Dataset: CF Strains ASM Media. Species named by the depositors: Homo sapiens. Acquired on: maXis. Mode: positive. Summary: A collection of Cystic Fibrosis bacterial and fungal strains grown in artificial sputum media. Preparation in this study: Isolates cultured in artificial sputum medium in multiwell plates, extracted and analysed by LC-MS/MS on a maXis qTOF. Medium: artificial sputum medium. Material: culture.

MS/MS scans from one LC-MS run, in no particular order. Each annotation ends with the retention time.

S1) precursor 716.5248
[120.9735, 16]
[123.1234, 17]
[164.0079, 39]
[320.7361, 16]
[340.2947, 28]
[572.4684, 29] C36H62NO4+
[575.5032, 100] C37H67O4+
[576.5056, 56]
[577.5201, 50] C37H69O4+
[578.5349, 32]
Lipid: PE 34:2 (C39H74NO8P, [M+H]+). Retention time: 11.72 min.

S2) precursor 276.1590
[146.0604, 38] C9H8NO+
[147.0676, 40]
[175.0616, 100]
[175.0895, 20]
[176.0677, 24]
[188.0711, 20] C11H10NO2+
[189.0753, 13]
[202.0866, 20] C12H12NO2+
[258.1428, 16]
[274.1785, 24]
Likely formula C16H21NO3 ([M+H]+, ion C16H22NO3+). (p = 0.91). Retention time: 12.83 min.

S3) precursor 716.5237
[95.0865, 12] C7H11+
[121.1012, 15] C9H13+
[164.0078, 12]
[237.2234, 12] C16H29O+
[265.2523, 15] C18H33O+
[266.2615, 13]
[575.5043, 100] C37H67O4+
[576.5078, 38]
[577.5161, 64] C37H69O4+
[578.5223, 18]
Composition C39H75NO8P+; not identified further. Class: Glycerophospholipids. (p = 0.99). Retention time: 13.15 min.

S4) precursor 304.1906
[133.0564, 16]
[146.0589, 23] C9H8NO+
[147.0697, 18]
[162.0553, 15] C9H8NO2+
[170.0607, 15]
[174.0569, 15]
[175.0616, 100]
[176.0647, 16]
[190.0930, 13]
[284.1563, 15]
Composition C18H26NO3+; not identified further. (p = 0.97). Retention time: 11.52 min.

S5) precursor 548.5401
[169.1794, 30]
[252.2663, 100]
[253.2693, 37]
[260.1689, 37]
[264.2664, 81] C18H34N+
[265.2660, 33]
[268.1667, 70]
[282.2769, 87] C18H36NO+
[397.2971, 30]
[546.3369, 40]
ceramide; Cer 18:1;O2/18:0; C36H71NO3; [M+H-H2O]+. Retention time: 11.06 min.

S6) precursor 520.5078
[130.8776, 12]
[159.1102, 15]
[162.0524, 12]
[196.2034, 13]
[260.1641, 28]
[264.2666, 100] C18H34N+
[265.2685, 19]
[282.2820, 18]
[517.3292, 17]
[518.3547, 16]
Cer 18:1;O2/16:0, C34H67NO3, [M+H-H2O]+; ceramide by its class-specific fragments. Double-bond positions are not determined. Retention time: 11.67 min.

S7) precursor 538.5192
[252.2703, 10] C17H34N+
[253.2730, 10]
[254.2433, 10]
[264.2669, 67] C18H34N+
[265.2698, 22]
[281.2937, 19]
[282.2787, 100] C18H36NO+
[283.2831, 30]
[284.2833, 12]
[299.3047, 17]
ceramide; Cer 18:1;O2/16:0; C34H67NO3; [M+H]+. Double-bond positions are not determined. Retention time: 11.09 min.
